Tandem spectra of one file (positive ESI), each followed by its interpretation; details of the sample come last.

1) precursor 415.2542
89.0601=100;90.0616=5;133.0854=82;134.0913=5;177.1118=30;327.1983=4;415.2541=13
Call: [M+H]+ of C18H38O10. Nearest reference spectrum Nonaethylene glycol, OCCOCCOCCOCCOCCOCCOCCOCCOCCO; the fit is partial, so an isomer is as likely. Retention time: 0.6 min.
Peaks: 415.2541 C18H39O10+ precursor; 177.1118 C8H17O4+; 133.0854 C6H13O3+; 89.0601 C4H9O2+

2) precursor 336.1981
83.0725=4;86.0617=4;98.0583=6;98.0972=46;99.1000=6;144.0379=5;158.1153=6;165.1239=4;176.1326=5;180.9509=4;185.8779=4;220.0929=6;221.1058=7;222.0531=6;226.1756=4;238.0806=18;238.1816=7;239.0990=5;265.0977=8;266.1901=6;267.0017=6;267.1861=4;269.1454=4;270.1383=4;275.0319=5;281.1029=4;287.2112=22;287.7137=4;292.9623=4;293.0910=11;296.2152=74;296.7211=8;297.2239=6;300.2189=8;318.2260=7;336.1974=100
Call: Unassigned. Retention time: 0.6 min.

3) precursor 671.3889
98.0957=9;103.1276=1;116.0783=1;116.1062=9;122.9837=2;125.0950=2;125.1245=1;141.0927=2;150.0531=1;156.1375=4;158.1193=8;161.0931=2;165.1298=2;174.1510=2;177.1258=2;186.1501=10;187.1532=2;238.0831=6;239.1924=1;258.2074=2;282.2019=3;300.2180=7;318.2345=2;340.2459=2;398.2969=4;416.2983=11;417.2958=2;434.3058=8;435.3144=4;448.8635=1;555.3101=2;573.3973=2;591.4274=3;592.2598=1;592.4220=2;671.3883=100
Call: Unassigned. Retention time: 0.6 min.

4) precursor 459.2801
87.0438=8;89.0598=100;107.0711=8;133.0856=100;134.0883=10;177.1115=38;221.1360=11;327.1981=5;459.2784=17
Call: Level 3: C20H42O11 | [M+H]+ | decaethylene glycol or isomer | OCCOCCOCCOCCOCCOCCOCCOCCOCCOCCO. Retention time: 0.6 min.
Peaks: 459.2784 C20H43O11+ precursor; 177.1115 C8H17O4+; 133.0856 C6H13O3+; 107.0711 C4H11O3+; 89.0598 C4H9O2+; 87.0438 C4H7O2+

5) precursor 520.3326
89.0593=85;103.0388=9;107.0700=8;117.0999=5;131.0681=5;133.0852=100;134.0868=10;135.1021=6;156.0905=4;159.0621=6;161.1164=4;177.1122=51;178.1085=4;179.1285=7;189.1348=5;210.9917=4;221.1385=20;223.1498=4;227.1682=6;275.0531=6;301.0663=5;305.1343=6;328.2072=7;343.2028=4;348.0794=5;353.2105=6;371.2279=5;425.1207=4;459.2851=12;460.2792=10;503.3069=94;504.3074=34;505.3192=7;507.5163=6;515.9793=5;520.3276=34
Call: undecaethylene glycol, OCCOCCOCCOCCOCCOCCOCCOCCOCCOCCOCCO; C22H46O12, [M+NH4]+. No standard was run. Class: Organooxygen compounds. Retention time: 0.7 min.
Candidates for C22H46O12 [M+NH4]+, with the chance of each: undecaethylene glycol, OCCOCCOCCOCCOCCOCCOCCOCCOCCOCCOCCO: 0.90; not listed: 0.10
Peaks: 520.3276 C22H50NO12+ precursor; 503.3069 C22H47O12+ loss of NH3; 371.2279 C16H35O9+ (piece *OCCOCCOCCOCCOCCOCCOCCOCCO); 221.1385 C10H21O5+ (piece *CCOCCOCCOCCOCCO); 179.1285 C8H19O4+ (piece *CCOCCOCCOCCO); 177.1122 C8H17O4+ (piece *CCOCCOCCOCCO); 161.1164 C8H17O3+; 135.1021 C6H15O3+ (piece *CCOCCOCCO); 133.0852 C6H13O3+ (piece *CCOCCOCCO); 107.0700 C4H11O3+ (piece *OCCOCCO); 103.0388 C4H7O3+; 89.0593 C4H9O2+ (piece *CCOCCO)

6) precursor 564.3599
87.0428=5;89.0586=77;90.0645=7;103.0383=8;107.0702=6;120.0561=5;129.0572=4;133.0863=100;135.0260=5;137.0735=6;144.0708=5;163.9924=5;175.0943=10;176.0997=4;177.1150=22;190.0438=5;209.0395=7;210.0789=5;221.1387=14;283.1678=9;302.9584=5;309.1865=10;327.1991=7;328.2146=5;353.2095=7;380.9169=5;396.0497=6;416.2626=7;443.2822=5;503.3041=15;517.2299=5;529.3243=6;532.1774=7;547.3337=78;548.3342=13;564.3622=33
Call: Composition C24H54NO13+; not identified further. Class: Organooxygen compounds. Retention time: 0.9 min.
Peaks: 564.3622 C24H54NO13+ precursor; 547.3337 C24H51O13+ loss of NH3; 503.3041 C22H47O12+ loss of C2H7NO; 416.2626 C21H38NO7+; 221.1387 C10H21O5+; 177.1150 C11H15NO+•; 133.0863 C6H13O3+; 107.0702 C4H11O3+; 103.0383 C4H7O3+

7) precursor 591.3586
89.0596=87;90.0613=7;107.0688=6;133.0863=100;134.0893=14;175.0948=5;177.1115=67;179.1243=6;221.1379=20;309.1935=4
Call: HO-PEG13-OH, OCCOCCOCCOCCOCCOCCOCCOCCOCCOCCOCCOCCOCCO; C26H54O14, [M+H]+. No standard was run. Class: Organooxygen compounds. Retention time: 1.4 min.
Candidates for C26H54O14 [M+H]+, with the chance of each: HO-PEG13-OH, OCCOCCOCCOCCOCCOCCOCCOCCOCCOCCOCCOCCOCCO: 0.91; not listed: 0.09
Peaks: 221.1379 C10H21O5+ (piece *CCOCCOCCOCCOCCO); 177.1115 C8H17O4+ (piece *CCOCCOCCOCCO); 133.0863 C6H13O3+ (piece *CCOCCOCCO); 89.0596 C4H9O2+ (piece *CCOCCO)

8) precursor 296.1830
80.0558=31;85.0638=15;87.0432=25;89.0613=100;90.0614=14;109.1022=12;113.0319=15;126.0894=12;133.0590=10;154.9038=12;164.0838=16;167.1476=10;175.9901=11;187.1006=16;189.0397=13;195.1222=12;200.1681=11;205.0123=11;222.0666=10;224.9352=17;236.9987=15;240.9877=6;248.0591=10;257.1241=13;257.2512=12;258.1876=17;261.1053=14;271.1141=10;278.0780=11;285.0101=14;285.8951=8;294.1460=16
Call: No confident match or formula. Retention time: 1.4 min.

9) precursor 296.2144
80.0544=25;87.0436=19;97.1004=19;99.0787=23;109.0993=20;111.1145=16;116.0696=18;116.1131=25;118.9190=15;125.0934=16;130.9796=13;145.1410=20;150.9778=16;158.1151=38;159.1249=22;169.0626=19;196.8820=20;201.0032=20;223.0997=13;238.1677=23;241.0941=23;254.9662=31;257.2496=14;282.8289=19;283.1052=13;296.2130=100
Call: Not annotated. Retention time: 1.6 min.

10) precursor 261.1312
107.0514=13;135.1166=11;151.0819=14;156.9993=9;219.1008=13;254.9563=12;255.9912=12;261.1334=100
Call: No annotation. Retention time: 2.1 min.

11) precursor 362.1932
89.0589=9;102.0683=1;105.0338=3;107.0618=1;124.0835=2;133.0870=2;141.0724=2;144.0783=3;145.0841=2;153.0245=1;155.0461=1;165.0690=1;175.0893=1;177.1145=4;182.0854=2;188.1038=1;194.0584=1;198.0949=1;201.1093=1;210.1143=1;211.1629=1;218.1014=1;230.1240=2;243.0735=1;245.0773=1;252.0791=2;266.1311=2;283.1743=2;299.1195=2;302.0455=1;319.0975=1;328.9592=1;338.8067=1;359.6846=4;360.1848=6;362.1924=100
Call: No confident match or formula. Retention time: 2.2 min.

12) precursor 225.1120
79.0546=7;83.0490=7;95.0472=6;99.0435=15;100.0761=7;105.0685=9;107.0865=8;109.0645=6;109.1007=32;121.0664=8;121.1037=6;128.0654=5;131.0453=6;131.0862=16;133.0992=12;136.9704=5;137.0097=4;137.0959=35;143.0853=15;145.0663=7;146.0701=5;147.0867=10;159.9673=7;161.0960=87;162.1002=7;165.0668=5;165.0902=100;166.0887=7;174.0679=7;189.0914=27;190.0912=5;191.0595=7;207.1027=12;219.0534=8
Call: Composition C12H17O4+; not identified further. Retention time: 2.3 min.
Peaks: 189.0914 C12H13O2+ loss of 2 H2O; 165.0902 C10H13O2+ loss of C2H4O2; 161.0960 C11H13O+ loss of CH2O2 + H2O; 143.0853 C11H11+ loss of CH6O4; 137.0959 C9H13O+ loss of C3H4O3; 131.0862 C10H11+ loss of C2H6O4; 109.1007 C8H13+; 109.0645 C7H9O+; 107.0865 C8H11+; 99.0435 C5H7O2+; 83.0490 C5H7O+; 79.0546 C6H7+

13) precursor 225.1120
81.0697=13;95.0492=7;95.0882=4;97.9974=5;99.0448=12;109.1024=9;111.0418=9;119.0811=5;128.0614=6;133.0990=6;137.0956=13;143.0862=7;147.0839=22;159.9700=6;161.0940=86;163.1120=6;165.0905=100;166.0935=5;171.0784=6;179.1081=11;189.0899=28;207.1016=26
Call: Composition C12H17O4+; not identified further. Another ion of the same compound would help confirm this. Retention time: 2.3 min.
Peaks: 207.1016 C12H15O3+ loss of H2O; 165.0905 C10H13O2+ loss of C2H4O2; 163.1120 C11H15O+ loss of CH2O3; 143.0862 C11H11+ loss of CH6O4; 137.0956 C9H13O+ loss of C3H4O3; 99.0448 C5H7O2+; 95.0492 C6H7O+; 81.0697 C6H9+

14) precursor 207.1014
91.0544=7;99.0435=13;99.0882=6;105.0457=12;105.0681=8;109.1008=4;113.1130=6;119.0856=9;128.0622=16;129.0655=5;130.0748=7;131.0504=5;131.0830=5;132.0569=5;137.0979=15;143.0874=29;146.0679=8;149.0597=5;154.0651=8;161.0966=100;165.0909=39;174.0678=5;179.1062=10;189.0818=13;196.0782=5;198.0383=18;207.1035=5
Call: Composition C12H15O3+; not identified further. Retention time: 2.4 min.
Peaks: 207.1035 C12H15O3+ precursor; 179.1062 C11H15O2+ loss of CO; 165.0909 C10H13O2+ loss of C2H2O; 161.0966 C11H13O+ loss of CH2O2; 149.0597 C9H9O2+ loss of C3H6O; 128.0622 C10H8+•; 119.0856 C9H11+ loss of C3H4O3; 109.1008 C8H13+ loss of C4H2O3; 99.0435 C5H7O2+; 91.0544 C7H7+

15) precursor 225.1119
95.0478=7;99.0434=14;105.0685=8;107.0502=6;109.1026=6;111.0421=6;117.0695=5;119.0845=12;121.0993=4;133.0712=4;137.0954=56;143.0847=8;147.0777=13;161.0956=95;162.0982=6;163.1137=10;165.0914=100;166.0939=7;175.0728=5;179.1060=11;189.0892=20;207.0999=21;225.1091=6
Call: Composition C12H17O4+; not identified further. Another ion of the same compound would help confirm this. Retention time: 2.4 min.
Peaks: 179.1060 C11H15O2+ loss of CH2O2; 165.0914 C10H13O2+ loss of C2H4O2; 161.0956 C11H13O+ loss of CH2O2 + H2O; 143.0847 C11H11+ loss of CH6O4; 137.0954 C9H13O+ loss of C3H4O3; 117.0695 C9H9+; 99.0434 C5H7O2+

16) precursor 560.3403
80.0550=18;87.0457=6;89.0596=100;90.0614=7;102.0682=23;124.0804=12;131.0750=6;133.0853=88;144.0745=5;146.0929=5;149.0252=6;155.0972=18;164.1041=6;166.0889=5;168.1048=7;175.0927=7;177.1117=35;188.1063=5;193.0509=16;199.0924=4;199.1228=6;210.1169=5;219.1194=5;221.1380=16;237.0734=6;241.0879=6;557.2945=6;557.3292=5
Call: No confident match or formula. Retention time: 2.6 min.

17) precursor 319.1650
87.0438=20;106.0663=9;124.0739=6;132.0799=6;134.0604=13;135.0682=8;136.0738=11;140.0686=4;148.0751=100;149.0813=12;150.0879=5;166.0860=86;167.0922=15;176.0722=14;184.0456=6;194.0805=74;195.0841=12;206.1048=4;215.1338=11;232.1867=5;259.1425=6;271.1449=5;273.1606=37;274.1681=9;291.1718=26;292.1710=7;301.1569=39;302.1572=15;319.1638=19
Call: Likely formula C17H22N2O4 ([M+H]+, ion C17H23N2O4+). Retention time: 2.6 min.
Peaks: 319.1638 C17H23N2O4+ precursor; 273.1606 C16H21N2O2+ loss of CH2O2; 271.1449 C16H19N2O2+ loss of CH4O2; 194.0805 C10H12NO3+; 166.0860 C9H12NO2+; 148.0751 C9H10NO+; 134.0604 C8H8NO+; 132.0799 C9H10N+; 87.0438 C4H7O2+

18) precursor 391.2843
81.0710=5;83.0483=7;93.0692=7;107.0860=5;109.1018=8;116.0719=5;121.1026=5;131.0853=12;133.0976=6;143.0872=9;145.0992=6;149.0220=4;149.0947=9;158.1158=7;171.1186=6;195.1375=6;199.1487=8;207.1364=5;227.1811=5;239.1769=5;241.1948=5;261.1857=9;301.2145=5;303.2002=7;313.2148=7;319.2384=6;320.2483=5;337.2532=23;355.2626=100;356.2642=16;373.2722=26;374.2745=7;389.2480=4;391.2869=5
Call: Composition C24H39O4+; not identified further. Class: Steroids and steroid derivatives. Retention time: 2.7 min.
Peaks: 391.2869 C24H39O4+ precursor; 373.2722 C24H37O3+ loss of H2O; 355.2626 C24H35O2+ loss of 2 H2O; 337.2532 C24H33O+ loss of 3 H2O; 313.2148 C21H29O2+ loss of C3H10O2; 261.1857 C17H25O2+; 241.1948 C18H25+; 199.1487 C15H19+; 195.1375 C12H19O2+; 131.0853 C10H11+; 109.1018 C8H13+; 107.0860 C8H11+; 93.0692 C7H9+; 83.0483 C5H7O+

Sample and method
Sample origin: Homo sapiens
Instrument: maXis
Study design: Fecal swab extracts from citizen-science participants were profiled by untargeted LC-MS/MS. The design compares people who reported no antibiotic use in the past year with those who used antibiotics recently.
Extract: 90% ethanol
Material: feces (swab extract)
Method: RP C18 LC-MS/MS positive, maXis qTOF
Data set: AMG 500 antibiotics 09222016
